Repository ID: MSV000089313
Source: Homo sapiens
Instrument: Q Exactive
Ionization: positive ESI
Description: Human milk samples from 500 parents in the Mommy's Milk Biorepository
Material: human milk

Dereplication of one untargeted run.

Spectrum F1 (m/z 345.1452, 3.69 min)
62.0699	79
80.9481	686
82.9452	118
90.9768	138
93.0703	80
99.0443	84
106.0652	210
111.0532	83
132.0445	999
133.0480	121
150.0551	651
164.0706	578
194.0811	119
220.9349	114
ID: Composition C18H21N2O5+; not identified further. This ion alone may not settle the call.
Assigned peaks: m/z 194.0811 C10H12NO3+; m/z 164.0706 C9H10NO2+; m/z 150.0551 C8H8NO2+; m/z 132.0445 C8H6NO+; m/z 106.0652 C7H8N+; m/z 99.0443 C5H7O2+; m/z 93.0703 C7H9+

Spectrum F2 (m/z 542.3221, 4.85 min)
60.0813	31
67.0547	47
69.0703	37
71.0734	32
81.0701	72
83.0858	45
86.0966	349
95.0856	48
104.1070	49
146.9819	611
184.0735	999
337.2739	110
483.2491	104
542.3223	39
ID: Composition C26H50NNaO7P+; not identified further.
Assigned peaks: m/z 542.3223 C26H50NNaO7P+ precursor; m/z 483.2491 C23H41NaO7P+ (loss of C3H9N); m/z 337.2739 C21H37O3+; m/z 146.9819 C2H5NaO4P+; m/z 104.1070 C5H14NO+; m/z 95.0856 C7H11+; m/z 86.0966 C5H12N+; m/z 83.0858 C6H11+; m/z 81.0701 C6H9+; m/z 67.0547 C5H7+

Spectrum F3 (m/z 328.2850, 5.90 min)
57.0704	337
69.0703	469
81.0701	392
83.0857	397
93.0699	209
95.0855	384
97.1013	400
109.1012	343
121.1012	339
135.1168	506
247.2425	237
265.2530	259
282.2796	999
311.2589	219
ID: Likely formula C19H37NO3 ([M+H]+, ion C19H38NO3+).
Assigned peaks: m/z 311.2589 C19H35O3+ (loss of NH3); m/z 282.2796 C18H36NO+ (loss of CH2O2); m/z 265.2530 C18H33O+ (loss of CH5NO2); m/z 247.2425 C18H31+ (loss of CH7NO3); m/z 135.1168 C10H15+; m/z 121.1012 C9H13+; m/z 109.1012 C8H13+; m/z 97.1013 C7H13+; m/z 95.0855 C7H11+; m/z 93.0699 C7H9+; m/z 83.0857 C6H11+; m/z 81.0701 C6H9+; m/z 69.0703 C5H9+; m/z 57.0704 C4H9+

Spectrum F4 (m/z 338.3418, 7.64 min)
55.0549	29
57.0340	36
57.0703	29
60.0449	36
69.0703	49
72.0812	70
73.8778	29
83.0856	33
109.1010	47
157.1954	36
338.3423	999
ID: Composition C22H44NO+; not identified further.
Assigned peaks: m/z 338.3423 C22H44NO+ precursor; m/z 157.1954 C11H25+; m/z 109.1010 C8H13+; m/z 83.0856 C6H11+; m/z 72.0812 C4H10N+; m/z 69.0703 C5H9+; m/z 60.0449 C2H6NO+; m/z 57.0703 C4H9+; m/z 57.0340 C3H5O+; m/z 55.0549 C4H7+

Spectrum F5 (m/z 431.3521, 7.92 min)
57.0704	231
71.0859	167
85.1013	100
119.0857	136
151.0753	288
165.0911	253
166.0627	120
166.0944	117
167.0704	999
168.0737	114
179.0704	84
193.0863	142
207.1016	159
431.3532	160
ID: Composition C28H47O3+; not identified further.
Structure candidates for C28H46O3 [M+H]+, most likely first: CC(=CCC1=C(O)C(C)=C(C)C(=O)C1=O)CCCC(C)CCCC(C)CCCC(C)C: 12%; CC1=C(C)C2=C(CCC(C)(CCCC(C)CCCC(C)CCCC(C)C)O2)C(=O)C1=O: 3%; Cc1c(O)cc2c(c1C)OC(C)(CCCC(C)CCCC(C)CCCC(C)C)CC2=O: 3%; something else: 82%
Assigned peaks: m/z 431.3532 C28H47O3+ precursor; m/z 207.1016 C12H15O3+; m/z 193.0863 C11H13O3+; m/z 179.0704 C10H11O3+; m/z 167.0704 C9H11O3+; m/z 166.0627 C9H10O3+•; m/z 165.0911 C10H13O2+; m/z 151.0753 C9H11O2+; m/z 119.0857 C9H11+; m/z 85.1013 C6H13+; m/z 71.0859 C5H11+; m/z 57.0704 C4H9+
